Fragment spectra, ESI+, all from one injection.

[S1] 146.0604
strong (>30%): 128.0491 [C9H6N+ (H2O lost)]
medium (5-30%): 146.0593 [precursor] 75.0217 86.0591 118.0641 77.0383 [C6H5+ (C3H3NO lost)] 84.0803 51.0212 105.0454 91.0557 65.0389 [C5H5+ (C4H3NO lost)] 117.0586 93.0097 83.0100 129.0487 66.0393 130.0659 77.0235 90.0455 97.9912 89.0580
weak (<5%): 101.0380 [C8H5+ (CH3NO lost)]
Interpretation: Ion formula C9H8NO+; adduct and structure open. Observed at 2.5 min.

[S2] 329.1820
strong (>30%): 70.0645 [C4H8N+] 230.1135 [C9H16N3O4+ (C5H9NO lost)]
medium (5-30%): 213.0885 72.0807 [C4H10N+] 231.1188 197.1300 149.0012 82.0650 [C5H8N+] 156.0818 [C11H10N+] 55.0535 [C4H7+] 118.0872 [C5H12NO2+] 185.0955 135.0313 [C5H3N4O+] 176.0375 197.0880 [C4H13N4O5+] 87.0550 [C3H7N2O+] 136.0628 173.1280 [C8H17N2O2+] 85.0819
weak (<5%): 86.0964 [C5H12N+] 98.0592 129.1014
Interpretation: C14H25N4O5+; most likely C14H24N4O5 as [M+H]+. No structure assigned. Observed at 2.6 min.
Structure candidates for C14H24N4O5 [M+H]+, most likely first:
Val-Pro-Asn, CC(C)C(N)C(=O)N1CCCC1C(=O)NC(CC(N)=O)C(=O)O (59%)
other (41%)

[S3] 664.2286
strong (>30%): 84.0444 [C4H6NO+] 102.0558 [C4H8NO2+] 259.0940 [C10H15N2O6+] 241.0817 [C10H13N2O5+]
medium (5-30%): 231.1005 [C12H13N3O2+•] 148.0613 388.1321 [C10H22N5O11+] 167.0807 [C6H9N5O+•] 195.0768 [C9H11N2O3+] 499.1662 370.1255 [C15H20N3O8+] 342.1291 [C14H20N3O7+] 277.1028 129.0648 85.0467 406.1469 [C15H24N3O10+] 122.0600 [C7H8NO+] 130.0496 [C5H8NO3+] 260.0984 213.0904 517.1785 104.0597
Interpretation: C25H38N5O16+; most likely C25H37N5O16 as [M+H]+. No structure assigned. Observed at 2.6 min.
Structure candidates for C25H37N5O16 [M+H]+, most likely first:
NC(CCC(=O)O)C(=O)NC(CCC(=O)O)C(=O)NC(CCC(=O)O)C(=O)NC(CCC(=O)O)C(=O)NC(CCC(=O)O)C(=O)O (in silico) (12%)
other (88%)

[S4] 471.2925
strong (>30%): 244.1293 [C10H18N3O4+] 86.0965 [C5H12N+] 261.1445 [C11H21N2O5+] 70.0649 [C4H8N+]
medium (5-30%): 84.0813 [C5H10N+] 148.0610 [C5H10NO4+] 129.1033 [C6H13N2O+] 147.0768 [C5H11N2O3+] 245.1360 [C8H17N6O3+] 84.0446 [C4H6NO+] 471.2927 [precursor] 71.0676 227.1034
weak (<5%): 130.0529 262.1463
Interpretation: C21H39N6O6+; most likely C21H38N6O6 as [M+H]+. No structure assigned. Observed at 2.7 min.
Structure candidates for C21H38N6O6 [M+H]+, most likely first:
CC(C)C(NC(=O)C(N)CCCCN)C(=O)N1CCCC1C(=O)NC(CCC(N)=O)C(=O)O (in silico) (20%)
other (80%)

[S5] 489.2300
strong (>30%): 86.0965 [C5H12N+] 133.0612 [C4H9N2O3+] 244.0928 [C9H14N3O5+] 228.1339 [C10H18N3O3+]
medium (5-30%): 84.0447 [C4H6NO+] 262.1048 217.1185 [C9H17N2O4+] 102.0545 [C4H8NO2+] 87.0553 [C3H7N2O+] 211.1095 200.1396 [C9H18N3O2+] 227.0668 [C9H11N2O5+] 87.1008 136.0380 [C5H4N4O+•] 70.0646 [C4H8N+] 340.1523 138.0528 216.0979 [C8H14N3O4+] 70.0285 [C3H4NO+] 203.1033 [C8H15N2O4+] 138.0916 [C8H12NO+] 376.1461 [C13H22N5O8+]
Interpretation: C19H33N6O9+; most likely C19H32N6O9 as [M+H]+. No structure assigned. Class: Polypeptides. Observed at 2.8 min.
Structure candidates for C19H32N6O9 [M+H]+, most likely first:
CC(C)CC(N)C(=O)NC(CC(N)=O)C(=O)NC(CCC(=O)O)C(=O)NC(CC(N)=O)C(=O)O (in silico) (9%)
CCC(C)C(N)C(=O)NC(CC(N)=O)C(=O)NC(CCC(=O)O)C(=O)NC(CC(N)=O)C(=O)O (in silico) (4%)
other (87%)

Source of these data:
Species: Pseudomonas aeruginosa
MS platform: timsTOF Pro
Material: bacterial cell pellet
Extract: methanol
Time: grown to OD600 about 2
Medium: LB medium
Method: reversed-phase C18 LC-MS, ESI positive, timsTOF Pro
Strain: isolate CH4591
Dataset: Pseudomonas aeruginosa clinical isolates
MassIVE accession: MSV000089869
